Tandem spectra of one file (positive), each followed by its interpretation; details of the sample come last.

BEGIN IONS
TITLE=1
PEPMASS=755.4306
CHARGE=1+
70.066 100 C4H8N+
72.081 7 C4H10N+
84.045 4 C4H6NO+
86.097 9 C5H12N+
101.071 4 C4H9N2O+
115.087 36 C5H11N2O+
129.066 3
132.102 4
143.118 6 C7H15N2O+
157.061 2
183.113 2
198.124 14 C9H16N3O2+
201.123 4
209.092 3
211.107 1
226.119 54 C10H16N3O3+
229.119 2
230.114 2
240.098 2
241.082 3
258.109 5 C10H16N3O5+
327.167 2
338.135 2
355.162 19
357.178 2
426.234 1
454.230 5
585.325 2
END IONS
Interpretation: Ion C34H59N8O11+, likely [M+H]+ of C34H58N8O11; structure open. Elutes at 348 s.

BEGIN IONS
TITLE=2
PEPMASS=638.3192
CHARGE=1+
70.066 100 C4H8N+
72.081 12 C4H10N+
84.045 5 C4H6NO+
86.097 2
98.060 3
102.055 9 C4H8NO2+
116.071 1
120.081 36 C8H10N+
126.055 1
166.086 12 C9H12NO2+
183.113 6 C9H15N2O2+
199.108 22 C9H15N2O3+
201.123 8 C9H17N2O3+
211.109 1
217.134 23 C13H17N2O+
227.103 38 C10H15N2O4+
227.125 1
229.119 2
229.154 1
233.128 1
245.129 18 C14H17N2O2+
265.155 3
326.171 8 C15H24N3O5+
356.161 2
374.171 10 C19H24N3O5+
445.245 3
473.239 3
491.254 2
END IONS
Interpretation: Ion C33H44N5O8+, likely [M+H]+ of C33H43N5O8; structure open. Elutes at 388 s.
Ranked candidates for C33H43N5O8 [M+H]+: CC(C)C(NC(=O)C(CCC(=O)O)NC(=O)C1CCCN1C(=O)C(N)Cc1ccccc1)C(=O)NC(Cc1ccccc1)C(=O)O (in silico) 19% | none of these 81%

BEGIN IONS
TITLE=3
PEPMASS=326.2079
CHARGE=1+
70.066 100 C4H8N+
72.081 3
86.096 8 C5H12N+
89.060 3
89.099 1
98.060 7 C5H8NO+
100.092 1
120.081 3
126.055 9 C6H8NO2+
133.086 1
167.118 3
183.149 3
185.165 1
195.112 4 C10H15N2O2+ loss of C6H13NO2
229.155 77 C11H21N2O3+ loss of C5H7NO
229.189 1
242.274 1
244.129 2
272.872 1
326.208 51 C16H28N3O4+ precursor
END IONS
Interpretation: The ion is C16H28N3O4+. Elutes at 371 s.

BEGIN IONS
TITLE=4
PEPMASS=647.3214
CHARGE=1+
58.925 2
70.066 100 C4H8N+
72.081 9 C4H10N+
84.044 3
86.097 16 C5H12N+
120.081 7 C8H10N+
131.864 4
157.098 14 C7H13N2O2+
183.149 60 C10H19N2O+
188.070 12 C11H10NO2+
205.099 16
211.144 32 C11H19N2O2+
223.128 3
233.096 7
273.802 3
276.766 3
318.182 5 C17H24N3O3+
415.236 18
END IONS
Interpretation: Ion C31H47N6O7S+, likely [M+H]+ of C31H46N6O7S; structure open. Elutes at 396 s.

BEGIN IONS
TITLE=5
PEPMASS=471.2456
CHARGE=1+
55.055 4 C4H7+
70.066 1
72.081 100 C4H10N+
84.045 7 C4H6NO+
86.097 23 C5H12N+
132.102 10 C6H14NO2+
167.082 1
195.077 3
213.087 3
231.171 12 C11H23N2O3+
241.082 6 C10H13N2O5+
294.144 1
312.156 5 C14H22N3O5+ loss of C7H13NO3
340.151 5 C15H22N3O6+ loss of C6H13NO2
END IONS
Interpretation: The ion is C21H35N4O8+. Elutes at 355 s.

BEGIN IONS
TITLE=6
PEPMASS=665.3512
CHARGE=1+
70.065 14 C4H8N+
72.081 3
84.045 27 C4H6NO+
86.097 46 C5H12N+
91.887 3
101.071 9 C4H9N2O+
102.055 14 C4H8NO2+
129.066 30 C5H9N2O2+
132.102 14 C6H14NO2+
136.076 100 C8H10NO+
147.077 4
195.076 4 C9H11N2O3+
197.129 14 C10H17N2O2+
212.103 8 C9H14N3O3+
215.139 5 C10H19N2O3+
223.071 5 C10H11N2O4+
240.098 39 C10H14N3O4+
241.082 3
242.150 40 C11H20N3O3+
243.134 36 C11H19N2O4+
249.160 55 C14H21N2O2+
258.109 10 C10H16N3O5+
260.161 14 C11H22N3O4+
277.155 17 C15H21N2O3+
354.165 4
371.194 7 C16H27N4O6+
389.204 3
406.199 3
END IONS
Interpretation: Ion C31H49N6O10+, likely [M+H]+ of C31H48N6O10; structure open. Class: Carboxylic acids and derivatives. Elutes at 325 s.

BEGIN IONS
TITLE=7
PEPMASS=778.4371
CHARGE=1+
70.065 11 C4H8N+
84.045 18 C4H6NO+
86.097 72 C5H12N+
101.071 12 C4H9N2O+
102.055 10 C4H8NO2+
129.066 20 C5H9N2O2+
132.102 15 C6H14NO2+
136.076 100 C8H10NO+
147.077 5 C5H11N2O3+
196.145 6 C10H18N3O+
197.128 10 C10H17N2O2+
214.155 5 C10H20N3O2+
215.140 5 C10H19N2O3+
218.131 3
224.140 4
225.123 4
240.097 27 C10H14N3O4+
241.081 4
242.149 5
243.135 6
245.186 5 C12H25N2O3+
249.160 61 C14H21N2O2+
258.108 16 C10H16N3O5+
277.156 18 C15H21N2O3+
317.221 3
353.181 6
355.235 7 C17H31N4O4+
371.192 8
END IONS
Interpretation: The ion is C37H60N7O11+. Elutes at 389 s.

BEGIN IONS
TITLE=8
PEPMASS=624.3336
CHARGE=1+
70.066 100 C4H8N+
72.081 7 C4H10N+
84.045 8 C4H6NO+
84.081 3
86.097 20 C5H12N+
101.071 7 C4H9N2O+
102.055 3
115.087 33 C5H11N2O+
120.081 3
129.066 3
138.128 6 C9H16N+
143.118 9 C7H15N2O+
155.118 3
183.113 3
198.124 13 C9H16N3O2+
209.092 4
211.108 2
213.124 3
226.119 57 C10H16N3O3+
241.083 3
243.146 2
258.109 6
286.141 2
338.136 3
355.162 25 C15H23N4O6+
372.189 3
426.236 3
454.231 5 C20H32N5O7+ loss of C8H14N2O2
END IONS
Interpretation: Ion C28H46N7O9+, likely [M+H]+ of C28H45N7O9; structure open. Elutes at 349 s.
Ranked candidates for C28H45N7O9 [M+H]+: CCC(C)C1NC(=O)CNC(=O)C(C(C)C)NC(=O)C(CCC(=O)O)NC(=O)C(CCC(N)=O)NC(=O)C2CCCN2C1=O (in silico) 12% | none of these 88%

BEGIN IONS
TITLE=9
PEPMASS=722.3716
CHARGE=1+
70.066 12 C4H8N+
72.081 3
84.045 15 C4H6NO+
86.097 100 C5H12N+
101.071 8 C4H9N2O+
102.055 6 C4H8NO2+
129.066 14 C5H9N2O2+
132.102 10 C6H14NO2+
136.076 31 C8H10NO+
147.077 4 C5H11N2O3+
193.097 49 C10H13N2O2+
197.129 15 C10H17N2O2+
212.103 3
215.140 8 C10H19N2O3+
221.092 26 C11H13N2O3+
223.072 4
225.124 3
240.098 21 C10H14N3O4+
242.150 37 C11H20N3O3+
243.134 40 C11H19N2O4+
258.109 4
260.161 17 C11H22N3O4+
289.155 4 C16H21N2O3+
334.177 9
349.154 2
354.169 3
371.193 6
372.178 2
END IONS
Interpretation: The ion is C33H52N7O11+. Elutes at 349 s.

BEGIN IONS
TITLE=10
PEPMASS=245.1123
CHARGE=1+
57.071 3
58.066 1
69.071 3
70.066 100 C4H8N+ loss of C6H9NO5
84.045 3
86.097 53 C5H12N+ loss of C5H5NO5
98.061 1
101.071 1
116.071 3
120.081 5 C8H10N+ loss of C2H7NO5
129.066 3
130.050 11 C5H8NO3+ loss of C5H9NO2
132.102 2
146.061 1
147.077 3
148.061 2
158.097 1
168.081 2
171.105 1
172.112 10
182.097 8
188.071 7
217.135 2
228.102 10
245.114 24 C10H17N2O5+ precursor
END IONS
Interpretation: Ion C10H17N2O5+, likely [M+H]+ of C10H16N2O5; structure open. Elutes at 320 s.
Ranked candidates for C10H16N2O5 [M+H]+: Prolylglutamic acid, O=C(O)CCC(NC(=O)C1CCCN1)C(=O)O 52% | none of these 48%

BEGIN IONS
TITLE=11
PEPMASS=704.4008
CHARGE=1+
70.066 100 C4H8N+
72.081 2
84.045 4
86.097 13 C5H12N+
91.885 1
91.891 3
101.071 4
115.087 33 C5H11N2O+
116.071 1
129.066 3
129.103 2
132.102 6 C6H14NO2+
136.076 9 C8H10NO+
157.061 1
157.133 5 C8H17N2O+
185.129 2
198.124 15 C9H16N3O2+
226.119 60 C10H16N3O3+
243.145 2
246.122 2
247.109 3
264.136 2
295.168 1
361.192 1
389.184 5
520.276 8 C25H38N5O7+ loss of C9H16N2O2
528.071 1
605.012 1
END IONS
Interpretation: Ion C34H54N7O9+, likely [M+H]+ of C34H53N7O9; structure open. Class: Polypeptides. Elutes at 356 s.

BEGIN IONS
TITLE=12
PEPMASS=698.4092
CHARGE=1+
70.065 100 C4H8N+
72.081 21 C4H10N+
84.045 23 C4H6NO+
86.097 23 C5H12N+
98.060 5 C5H8NO+
101.071 31 C4H9N2O+
115.087 18 C5H11N2O+
129.066 3
132.102 6 C6H14NO2+
183.114 3
183.149 18 C10H19N2O+
195.077 2
198.124 8 C9H16N3O2+
201.123 4
209.092 2
211.144 8 C11H19N2O2+
212.103 3
226.119 31 C10H16N3O3+
227.103 2
230.114 4
240.098 5 C10H14N3O4+
241.082 5 C10H13N2O5+
258.109 7 C10H16N3O5+
321.191 3
339.203 3
355.161 12
454.231 2
468.245 4 C21H34N5O7+
END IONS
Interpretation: Ion C32H56N7O10+, likely [M+H]+ of C32H55N7O10; structure open. Elutes at 328 s.

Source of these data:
Source given for the study: 818|Bacteroides thetaiotaomicron
MS platform: Q Exactive
Study design: Bacteroides thetaiotaomicron was cultured anaerobically in PSB medium enriched with extracts of burger ingredients. Cultures and uninoculated ingredient-medium references were sampled at 0 h and 72 h to see how the gut bacterium transforms food compounds.
Run details: time: 72 h; method: C18 reverse phase, positive mode, Q Exactive; extract: C18 SPE, methanol-water (1:1); treatment: Cheese extract; medium: PSB
Study: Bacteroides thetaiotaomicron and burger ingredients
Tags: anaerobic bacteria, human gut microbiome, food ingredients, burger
